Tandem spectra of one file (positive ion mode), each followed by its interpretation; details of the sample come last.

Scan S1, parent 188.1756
[55.0547,68] C4H7+
[70.0654,95] C4H8N+
[72.0811,999] C4H10N+
[84.0809,178] C5H10N+
[88.0757,160] C4H10NO+
[100.0757,903] C5H10NO+ loss of C4H12N2
[101.0597,157]
[114.0662,66]
[114.0913,93] C6H12NO+ loss of C3H10N2
[117.1022,134] C5H13N2O+ loss of C4H9N
[128.0706,72]
[130.0862,118]
[142.1227,61] C8H16NO+ loss of CH6N2
[152.1070,88]
[170.0635,91]
[170.1175,268]
[171.1492,389] C9H19N2O+ loss of NH3
[188.1756,337] precursor
What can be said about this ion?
Ion C9H22N3O+, likely [M+H]+ of C9H21N3O; structure open. Likely class: Carboximidic acids and derivatives. (p = 0.98). RT = 0.3 min.
Candidates for C9H21N3O [M+H]+, with the chance of each: 0.28 N1-Acetylspermidine, CC(=O)NCCCNCCCCN | 0.72 none of these

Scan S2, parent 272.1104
[70.0655,89] C4H8N+
[84.0809,65] C5H10N+
[104.9923,67]
[113.0209,204] C3H6NaO3+
[114.0662,102]
[134.0601,73] C8H8NO+
[140.0683,217] C5H11NNaO2+
[143.0319,61] C4H8NaO4+
[152.0695,117] C8H10NO2+
[165.0011,105]
[181.0952,107]
[182.0789,624] C7H13NNaO3+ loss of C3H6O3
[183.1127,84]
[213.1234,99]
[226.1190,47]
[236.0896,108]
[254.1001,102] C10H17NNaO5+ loss of H2O
[272.1100,999] precursor
What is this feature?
Ion C10H19NNaO6+, likely [M+Na]+ of C10H19NO6; structure open. (p = 0.95). RT = 0.3 min

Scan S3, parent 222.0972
[74.0603,99]
[84.0445,73] C4H6NO+
[90.0549,154] C3H8NO2+
[102.0549,188] C4H8NO2+
[122.0600,144] C7H8NO+
[126.0549,172] C6H8NO2+ loss of C2H8O4
[131.0577,231]
[138.0549,268] C7H8NO2+ loss of CH8O4
[140.0705,385] C7H10NO2+ loss of CH6O4
[144.0655,169] C6H10NO3+ loss of C2H6O3
[149.0111,95]
[158.0812,725] C7H12NO3+ loss of CH2O2 + H2O
[168.0655,154] C8H10NO3+ loss of 3 H2O
[176.0921,188]
[186.0760,999] C8H12NO4+ loss of 2 H2O
[187.0795,102]
[204.0866,944] C8H14NO5+ loss of H2O
[205.0900,96]
Annotation?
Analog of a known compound (CC(NC(C=O)C(O)C(O)C(O)CO)C(=O)O); mass difference -30.0106, -CH2O. So [M+H]+ of C8H15NO6. Treat the relationship as a lead only. RT = 0.3 min

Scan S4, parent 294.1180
[70.0655,157] C4H8N+
[72.0811,247] C4H10N+
[73.0287,156] C3H5O2+
[84.0809,183] C5H10N+
[85.0285,169] C4H5O2+
[96.0444,162] C5H6NO+
[97.0284,243] C5H5O2+
[126.0549,162] C6H8NO2+
[138.0550,420] C7H8NO2+
[150.0914,482] C9H12NO+
[196.0968,460] C10H14NO3+ loss of CH6O5
[230.1025,532] C10H16NO5+ loss of CH2O2 + H2O
[240.0865,178] C11H14NO5+ loss of 3 H2O
[248.1129,350] C10H18NO6+ loss of CH2O2
[258.0970,999] C11H16NO6+ loss of 2 H2O
[276.1073,638] C11H18NO7+ loss of H2O
[276.1433,236]
[294.1179,614] precursor
Which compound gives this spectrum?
Ion C11H20NO8+, likely [M+H]+ of C11H19NO8; structure open. (p = 0.95). RT = 0.3 min.
Candidates for C11H19NO8 [M+H]+, with the chance of each: 0.14 CC(C)C(NC(=O)C1OC(O)C(O)C(O)C1O)C(=O)O (in silico) | 0.03 CC(C)C(NC(=O)C(O)C(O)C(O)C(O)C=O)C(=O)O (in silico) | 0.83 none of these

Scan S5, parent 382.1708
[57.0340,62] C3H5O+
[72.0811,93] C4H10N+
[73.0287,162] C3H5O2+
[84.0809,74] C5H10N+
[86.0965,57] C5H12N+
[118.0862,48] C5H12NO2+
[130.0863,73] C6H12NO2+
[168.1019,49] C9H14NO2+
[186.1125,300] C9H16NO3+
[196.0967,80] C10H14NO3+
[204.1231,119] C9H18NO4+
[214.1074,160] C10H16NO4+
[232.1180,999] C10H18NO5+
[233.1212,110]
[238.1072,60] C12H16NO4+
[250.1286,58] C10H20NO6+
[364.1611,196] C15H26NO9+ loss of H2O
[382.1690,44] precursor
What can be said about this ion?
Composition C15H28NO10+; not identified further. Likely class: Carboxylic acids and derivatives. (p = 1.00). RT = 0.4 min

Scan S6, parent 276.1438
[84.0445,114] C4H6NO+
[86.0965,316] C5H12N+
[88.0393,150] C3H6NO2+
[97.0284,84] C5H5O2+
[126.0549,273] C6H8NO2+
[132.1019,181] C6H14NO2+
[138.0549,999] C7H8NO2+
[144.0655,221] C6H10NO3+
[144.1018,95] C7H14NO2+
[168.0655,164]
[174.9914,100]
[186.0760,116] C8H12NO4+ loss of C4H10O2
[210.1125,132] C11H16NO3+ loss of CH6O3
[212.1280,114] C11H18NO3+ loss of CH2O2 + H2O
[223.1443,85]
[230.1386,446] C11H20NO4+ loss of CH2O2
[258.1332,364] C12H20NO5+ loss of H2O
[276.1435,372] precursor
Which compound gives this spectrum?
Composition C12H22NO6+; not identified further. Likely class: Carboxylic acids and derivatives. (p = 1.00). RT = 0.4 min.
Candidates for C12H23NO7 [M+H-H2O]+, with the chance of each: 0.25 CC(C)CC(NC(C=O)C(O)C(O)C(O)CO)C(=O)O | 0.06 CC(C)CC(NCC(=O)C(O)C(O)C(O)CO)C(=O)O | 0.69 none of these

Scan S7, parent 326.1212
[70.0654,208] C4H8N+
[81.0336,160] C5H5O+
[84.0809,307] C5H10N+
[86.0965,999] C5H12N+
[107.0491,149] C7H7O+
[110.0713,268]
[116.0705,148] C5H10NO2+
[132.1019,950] C6H14NO2+
[136.0758,156] C8H10NO+
[144.0654,163] C6H10NO3+
[148.0755,129] C9H10NO+
[165.0546,129] C9H9O3+
[182.0805,121] C9H12NO3+
[235.1078,218]
[280.1165,144] C14H18NO5+ loss of CH2O2
[307.1277,314]
[308.1074,236]
[326.1246,477] precursor
Annotation?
Composition C15H20NO7+; not identified further. Likely class: Carboxylic acids and derivatives. (p = 0.99). RT = 0.4 min.
Candidates for C15H21NO8 [M+H-H2O]+, with the chance of each: 0.08 N-Fructosyl tyrosine, O=C(O)C(Cc1ccc(O)cc1)NCC1(O)OC(CO)C(O)C1O | 0.06 N-(1-deoxy-fructopyranos-1-yl)-tyrosine betaine, O=C(O)C(Cc1ccc(O)cc1)NCC1(O)OCC(O)C(O)C1O | 0.04 O=C(O)C(Cc1ccc(O)cc1)NCC(=O)C(O)C(O)C(O)CO | 0.82 none of these

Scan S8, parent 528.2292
[57.0340,83] C3H5O+
[69.0339,60] C4H5O+
[73.0287,274] C3H5O2+
[85.0285,55] C4H5O2+
[86.0965,113] C5H12N+
[97.0284,184] C5H5O2+
[115.0390,149] C5H7O3+
[132.1019,59] C6H14NO2+
[182.1175,44] C10H16NO2+
[200.1280,341] C10H18NO3+
[210.1123,47] C11H16NO3+
[218.1388,160] C10H20NO4+
[222.0974,50] C8H16NO6+
[228.1229,196] C11H18NO4+
[246.1334,999] C11H20NO5+
[247.1368,119]
[264.1438,84] C11H22NO6+
[378.1757,54] C16H28NO9+
Annotation?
Composition C21H38NO14+; not identified further. (p = 0.90). RT = 0.4 min

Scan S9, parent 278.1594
[70.0654,95] C4H8N+
[84.0445,86] C4H6NO+
[86.0965,279] C5H12N+
[104.0529,127]
[133.0317,105]
[140.1069,79] C8H14NO+
[145.0734,266]
[150.0583,159]
[196.1331,139] C11H18NO2+ loss of CH6O4
[214.1438,999] C11H20NO3+ loss of CH2O2 + H2O
[215.1473,134]
[232.0830,97]
[232.1544,210] C11H22NO4+ loss of CH2O2
[242.1386,643] C12H20NO4+ loss of 2 H2O
[243.1419,100]
[260.0775,105]
[260.1490,912] C12H22NO5+ loss of H2O
[261.1522,151]
What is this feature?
Ion C12H24NO6+, likely [M+H]+ of C12H23NO6; structure open. (p = 0.96). RT = 0.5 min

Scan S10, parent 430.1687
[57.0340,55] C3H5O+
[70.0655,68] C4H8N+
[73.0287,136] C3H5O2+
[84.0810,65] C5H10N+
[120.0808,192] C8H10N+
[131.0578,48]
[132.0807,121] C9H10N+
[166.0862,102] C9H12NO2+
[178.0862,69] C10H12NO2+
[198.0912,51] C13H12NO+
[234.1125,334] C13H16NO3+
[235.1163,54]
[244.0967,48]
[252.1230,60] C13H18NO4+
[262.1070,202] C14H16NO4+
[280.1175,999] C14H18NO5+
[281.1208,174]
[412.1606,92] C19H26NO9+ loss of H2O
Annotation?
Ion C19H28NO10+, likely [M+H]+ of C19H27NO10; structure open. Likely class: Carboxylic acids and derivatives. (p = 0.98). RT = 0.6 min

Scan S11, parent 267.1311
[55.0548,176] C4H7+
[70.0655,163] C4H8N+
[84.0810,261] C5H10N+
[86.0966,133] C5H12N+
[101.0598,273] C5H9O2+
[107.0605,149] C6H7N2+
[120.0444,157] C7H6NO+
[122.0711,136]
[123.0441,518] C7H7O2+
[123.0789,146] C6H12NaO+
[124.0870,265]
[150.0777,367]
[165.0548,300] C9H9O3+
[166.0863,242] C9H12NO2+
[167.0807,187] C8H11N2O2+
[168.0658,131] C8H10NO3+ loss of C3H10NNaO
[248.1392,136]
[267.1331,999] precursor
What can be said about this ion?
Composition C11H20N2NaO4+; not identified further. This ion alone may not settle the call. (p = 0.91). RT = 0.6 min

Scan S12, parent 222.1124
[119.0730,55]
[120.0811,50] C8H10N+
[158.0965,191] C11H12N+ loss of CH2O2 + H2O
[176.1070,999] C11H14NO+ loss of CH2O2
[177.1105,134]
[206.1175,135]
[222.1115,127] precursor
Identity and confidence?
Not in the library, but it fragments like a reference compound (CC(O)CNC(Cc1ccccc1)C(=O)O) offset by -2.0157 = -H2. Ion C12H16NO3+, neutral C12H15NO3. Suggests two fewer hydrogens (one more ring or double bond). The link is tentative. RT = 0.7 min

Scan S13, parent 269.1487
[55.0548,32] C4H7+
[70.0654,49] C4H8N+
[84.0808,39] C5H10N+
[86.0966,21] C5H12N+
[101.0598,37] C5H9O2+
[110.0714,23]
[120.0809,24] C8H10N+
[134.0964,22] C9H12N+
[140.0706,35] C7H10NO2+
[151.0863,20] C8H11N2O+
[152.0706,25] C8H10NO2+
[169.0972,216] C8H13N2O2+
[199.1074,19] C9H15N2O3+ loss of C4H6O
[206.1174,36] C12H16NO2+ loss of CH5NO2
[211.1445,42] C11H19N2O2+ loss of C2H2O2
[224.1276,23] C12H18NO3+ loss of CH3NO
[250.1082,20]
[269.1494,999] precursor
Which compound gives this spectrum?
Ion C13H21N2O4+, likely [M+H]+ of C13H20N2O4; structure open. (p = 0.76). RT = 0.8 min

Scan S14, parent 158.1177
[55.9349,66]
[70.0654,246] C4H8N+ loss of C4H8O2
[71.0494,225] C4H7O+ loss of C4H9NO
[72.0810,101] C4H10N+ loss of C4H6O2
[86.0601,487] C4H8NO+ loss of C4H8O
[87.0679,414]
[88.0758,120] C4H10NO+ loss of C4H6O
[96.0808,59] C6H10N+ loss of C2H6O2
[98.0964,882] C6H12N+ loss of C2H4O2
[99.0996,60]
[106.9919,68]
[112.0756,109] C6H10NO+ loss of C2H6O
[122.0963,58] C8H12N+ loss of 2 H2O
[125.0025,147]
[128.9507,82]
[140.1069,388] C8H14NO+ loss of H2O
[146.9612,59]
[158.1176,999] precursor
What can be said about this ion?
Composition C8H16NO2+; not identified further. (p = 0.99). RT = 0.9 min

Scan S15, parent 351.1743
[70.0655,979] C4H8N+
[72.0811,530] C4H10N+
[84.0446,306] C4H6NO+
[84.0810,922] C5H10N+
[85.0286,301] C4H5O2+
[86.0965,999] C5H12N+
[101.0598,290] C5H9O2+
[110.0716,346]
[116.0705,512] C5H10NO2+
[120.0808,840] C8H10N+
[130.0863,326] C6H12NO2+
[132.1016,462] C6H14NO2+
[136.0755,362] C8H10NO+
[143.1179,400] C7H15N2O+
[177.1028,476] C10H13N2O+
[222.1125,857] C12H16NO3+
[267.1340,310] C13H19N2O4+ loss of CH8O4
[333.1454,301]
Which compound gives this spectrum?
Ion C14H27N2O8+, likely [M+H]+ of C14H26N2O8; structure open. Likely class: Carboxylic acids and derivatives. (p = 0.92). RT = 0.9 min

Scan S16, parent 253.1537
[60.0448,230] C2H6NO+
[70.0654,169] C4H8N+
[71.0858,105] C5H11+
[72.0812,112] C4H10N+
[84.0808,270] C5H10N+
[86.0965,177] C5H12N+
[87.0441,109] C4H7O2+
[101.0599,128] C5H9O2+
[104.1070,241] C5H14NO+
[120.0808,434] C8H10N+
[121.0649,109] C8H9O+
[140.0344,317] C6H6NO3+
[165.1022,126] C9H13N2O+ loss of C4H8O2
[166.0863,409] C9H12NO2+ loss of C4H9NO
[183.1128,382] C9H15N2O2+ loss of C4H6O
[209.1287,118] C11H17N2O2+ loss of C2H4O
[236.1276,148] C13H18NO3+ loss of NH3
[253.1543,999] precursor
Identity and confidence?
Best ion formula, uncertain: C13H21N2O3+. (p = 0.53). RT = 1.0 min.
Candidates, with the chance of each: 0.10 NCCCCNC(Cc1ccc(O)cc1)C(=O)O as [M+H]+ | 0.05 Phe-C4:0, CCCC(=O)NC(Cc1ccccc1)C(=O)O as [M+NH4]+ | 0.85 none of these

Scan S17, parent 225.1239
[55.0547,157] C4H7+
[58.0655,46] C3H8N+
[70.0656,50] C4H8N+
[83.0494,64] C5H7O+
[84.0810,75] C5H10N+
[93.0699,92] C7H9+
[101.0598,279] C5H9O2+
[108.0443,79] C6H6NO+
[121.0649,79] C8H9O+
[121.0840,50]
[124.0758,96] C7H10NO+
[126.0549,472] C6H8NO2+ loss of C5H9NO
[161.1074,399] C10H13N2+ loss of CH2O2 + H2O
[165.0545,127] C9H9O3+ loss of C2H8N2
[180.0643,43]
[207.1130,999] C11H15N2O2+ loss of H2O
[208.1158,130]
[225.1241,342] precursor
Best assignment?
Ion C11H17N2O3+, likely [M+H]+ of C11H16N2O3; structure open. (p = 0.89). RT = 1.0 min

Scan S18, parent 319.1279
[70.0654,268] C4H8N+
[72.0810,248] C4H10N+
[74.0603,261] C3H8NO+
[84.0808,244] C5H10N+
[86.0965,605] C5H12N+
[116.0708,170] C5H10NO2+
[120.0810,216] C8H10N+
[130.0648,145] C9H8N+
[138.0549,216] C7H8NO2+
[146.0603,141] C9H8NO+
[156.0806,165] C11H10N+
[166.0862,194] C9H12NO2+
[184.0734,999] C9H12O4+•
[188.0709,245] C11H10NO2+
[229.0974,284] C13H13N2O2+ loss of C3H6O3
[301.1180,162] C16H17N2O4+ loss of H2O
[302.0995,195]
[319.1290,464] precursor
Annotation?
Ion C16H19N2O5+; neutral C16H18N2O5, RDBE 9; structure open. RT = 1.1 min

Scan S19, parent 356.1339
[70.0655,712] C4H8N+
[72.0810,345] C4H10N+
[84.0446,349] C4H6NO+
[84.0809,768] C5H10N+
[86.0965,697] C5H12N+
[111.0441,601] C6H7O2+
[116.0708,478] C5H10NO2+
[120.0806,601] C8H10N+
[126.0548,477] C6H8NO2+
[127.0390,332] C6H7O3+
[129.1021,504]
[130.0649,416] C9H8N+
[132.0809,352] C9H10N+
[138.0551,562] C7H8NO2+
[292.1173,913] C15H18NO5+ loss of CH2O2 + H2O
[301.1184,587]
[320.1122,915] C16H18NO6+ loss of 2 H2O
[338.1220,999] C16H20NO7+ loss of H2O
What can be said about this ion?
Ion C16H22NO8+, likely [M+H]+ of C16H21NO8; structure open. (p = 0.96). RT = 1.1 min

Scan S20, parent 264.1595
[55.0548,104] C4H7+
[69.0702,84] C5H9+
[70.0656,115] C4H8N+
[84.0809,145] C5H10N+
[86.0966,999] C5H12N+
[87.0999,80]
[101.0597,132] C5H9O2+
[122.0713,767]
[132.0806,74] C9H10N+
[144.0477,150]
[146.0601,215] C9H8NO+
[150.0583,98]
[162.0551,126] C9H8NO2+
[164.1070,370] C10H14NO+
[188.0706,314]
[200.1288,82] C10H18NO3+ loss of C5H4
[235.1075,67]
[264.1595,732] precursor
Best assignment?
Composition C15H22NO3+; not identified further. (p = 0.93). RT = 1.1 min

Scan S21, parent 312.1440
[70.0655,302] C4H8N+
[84.0809,208] C5H10N+
[86.0966,139] C5H12N+
[91.0542,156] C7H7+
[116.0704,131] C5H10NO2+
[120.0808,408] C8H10N+
[132.0810,224] C9H10N+
[145.0734,262]
[166.0863,122] C9H12NO2+
[178.0862,118] C10H12NO2+
[236.0919,149] C12H14NO4+ loss of C3H8O2
[248.1280,754] C14H18NO3+ loss of CH2O2 + H2O
[249.1311,159]
[276.1223,632] C15H18NO4+ loss of 2 H2O
[277.1251,139]
[278.1008,165] C14H16NO5+ loss of CH6O
[294.1328,999] C15H20NO5+ loss of H2O
[295.1342,205]
Best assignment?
Ion C15H22NO6+, likely [M+H]+ of C15H21NO6; structure open. (p = 0.93). RT = 1.2 min

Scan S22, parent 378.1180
[70.0654,103] C4H8N+
[72.0810,101] C4H10N+
[81.0335,21] C5H5O+
[84.0444,20] C4H6NO+
[84.0810,99] C5H10N+
[86.0966,77] C5H12N+
[88.0392,19] C3H6NO2+
[102.0549,17] C4H8NO2+
[110.0712,19]
[116.0705,69] C5H10NO2+
[120.0806,40] C8H10N+
[126.0910,17] C7H12NO+
[127.0390,18] C6H7O3+
[130.0858,17] C6H12NO2+
[152.0708,20] C8H10NO2+
[190.0491,32] C10H8NO3+
[360.1082,82] C18H18NO7+ loss of H2O
[378.1182,999] precursor
Annotation?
Precursor ion composition C18H20NO8+; no structure assigned. RT = 1.3 min

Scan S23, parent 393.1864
[81.0336,883] C5H5O+
[84.0447,180] C4H6NO+
[84.0809,165] C5H10N+
[86.0965,492] C5H12N+
[97.0283,210] C5H5O2+
[116.0705,131] C5H10NO2+
[130.0499,250] C5H8NO3+
[132.1019,333] C6H14NO2+
[136.0758,137] C8H10NO+
[162.0547,182] C9H8NO2+
[164.0707,263] C9H10NO2+
[180.0652,129] C9H10NO3+
[198.1122,385] C10H16NO3+
[208.0604,999] C10H10NO4+
[226.0715,181]
[244.1175,393] C11H18NO5+
[309.1802,193]
[339.1552,440] C16H23N2O6+ loss of 3 H2O
Best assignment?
Ion C16H29N2O9+, likely [M+H]+ of C16H28N2O9; structure open. Likely class: Carboxylic acids and derivatives. (p = 0.92). RT = 1.3 min

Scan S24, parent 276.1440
[70.0655,87] C4H8N+
[84.0810,93] C5H10N+
[86.0966,54] C5H12N+
[87.0442,89] C4H7O2+
[88.0395,757] C3H6NO2+
[98.0965,287] C6H12N+
[144.1021,357] C7H14NO2+
[147.0553,102]
[159.0918,79]
[174.1488,63] C9H20NO2+
[188.0706,169] C11H10NO2+ loss of CH12O4
[202.0863,67]
[205.0976,76]
[215.0820,59]
[230.0568,84]
[230.1389,999] C11H20NO4+ loss of CH2O2
[231.1424,146]
[276.1455,86] precursor
Identity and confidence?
Ion C12H22NO6+, likely [M+H]+ of C12H21NO6; structure open. Likely class: Carboxylic acids and derivatives. (p = 0.97). RT = 1.6 min

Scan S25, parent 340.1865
[70.0655,723] C4H8N+
[72.0811,403] C4H10N+
[84.0446,241] C4H6NO+
[84.0810,890] C5H10N+
[86.0967,583] C5H12N+
[98.0966,253] C6H12N+
[110.0712,360] C5H8N3+
[116.0708,436] C5H10NO2+
[136.0758,247] C8H10NO+
[162.0552,999] C9H8NO2+
[180.0772,917] C8H10N3O2+
[190.0496,367]
[208.0607,391] C10H10NO4+
[223.1079,910] C11H15N2O3+
[313.1050,237]
[322.1762,281] C16H24N3O4+ loss of H2O
[323.1601,550] C16H23N2O5+ loss of NH3
[340.1876,752] precursor
Best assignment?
Ion C16H26N3O5+, likely [M+H]+ of C16H25N3O5; structure open. (p = 0.82). RT = 1.7 min

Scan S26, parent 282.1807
[69.0702,517] C5H9+
[70.0655,464] C4H8N+
[72.0811,236] C4H10N+
[79.0545,171] C6H7+
[81.0701,195] C6H9+
[84.0810,579] C5H10N+
[86.0966,509] C5H12N+
[89.0598,160]
[100.0758,999] C5H10NO+
[105.0699,144] C8H9+
[107.0856,187] C8H11+
[110.0714,211] C5H8N3+
[116.0707,273] C5H10NO2+
[120.0810,230] C8H10N+
[139.0502,191] C6H7N2O2+
[236.1762,320] C13H22N3O+ loss of CH2O2
[238.1909,220] C13H24N3O+ loss of CO2
[282.1808,950] precursor
Which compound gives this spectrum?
Ion C14H24N3O3+, likely [M+H]+ of C14H23N3O3; structure open. (p = 0.72). RT = 1.7 min.
Candidates for C14H23N3O3 [M+H]+, with the chance of each: 0.14 His-C8:0, CCCCCCCC(=O)NC(Cc1ncc[nH]1)C(=O)O | 0.86 none of these

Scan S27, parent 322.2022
[55.0548,151] C4H7+
[83.0493,72] C5H7O+
[84.0809,92] C5H10N+
[86.0965,67] C5H12N+
[101.0598,259] C5H9O2+
[122.0599,69] C7H8NO+
[124.0758,77] C7H10NO+
[126.0221,89]
[138.0913,149] C8H12NO+
[150.0550,66] C8H8NO2+
[164.0707,296] C9H10NO2+
[182.0812,194] C9H12NO3+
[204.1384,287] C13H18NO+
[222.1490,248] C13H20NO2+
[223.1443,220]
[239.0589,101]
[299.0797,123]
[322.2014,999] precursor
What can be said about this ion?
Composition C18H28NO4+; not identified further. (p = 0.98). RT = 2.3 min

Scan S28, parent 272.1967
[67.0546,26] C5H7+
[81.0700,37] C6H9+
[87.0442,80] C4H7O2+
[93.0699,24] C7H9+
[95.0855,42] C7H11+
[100.1121,171] C6H14N+
[107.0856,24] C8H11+
[109.1014,21] C8H13+
[131.0859,22] C10H11+
[144.1385,29] C8H18NO+
[146.0924,24] C5H12N3O2+
[173.1323,42]
[191.1434,24]
[209.1536,26]
[240.1709,23] C12H22N3O2+ loss of CH4O
[254.1862,194] C13H24N3O2+ loss of H2O
[255.1894,33]
[272.1965,999] precursor
Annotation?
Best ion formula, uncertain: C13H26N3O3+. (p = 0.82). RT = 2.7 min

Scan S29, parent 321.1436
[86.0965,221] C5H12N+
[107.0491,63] C7H7O+
[133.0648,999] C9H9O+
[134.0681,146]
[146.0600,213] C9H8NO+
[147.0804,182] C10H11O+
[162.0550,180] C9H8NO2+
[173.0962,286] C12H13O+
[191.1065,111] C12H15O2+
[239.1066,124]
[243.1126,145] C14H15N2O2+ loss of C2H6O3
[257.1284,125] C15H17N2O2+ loss of CH2O2 + H2O
[258.1115,191] C15H16NO3+ loss of CH5NO2
[267.1375,116]
[275.1387,137] C15H19N2O3+ loss of CH2O2
[285.1227,733] C16H17N2O3+ loss of 2 H2O
[286.1279,127]
[303.1328,134] C16H19N2O4+ loss of H2O
What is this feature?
Best ion formula, uncertain: C16H21N2O5+. (p = 0.78). RT = 2.7 min

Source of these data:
Species: Mus musculus
MS platform: Q Exactive
Study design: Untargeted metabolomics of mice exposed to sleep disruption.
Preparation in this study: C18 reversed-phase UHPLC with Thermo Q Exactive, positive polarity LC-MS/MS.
Treatment: sleep disruption (group not specified)
Method: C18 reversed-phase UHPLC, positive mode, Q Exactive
Strain: C57BL/6N
Study: ONR MouseStudy
Keywords: Sleep disruption
Accession: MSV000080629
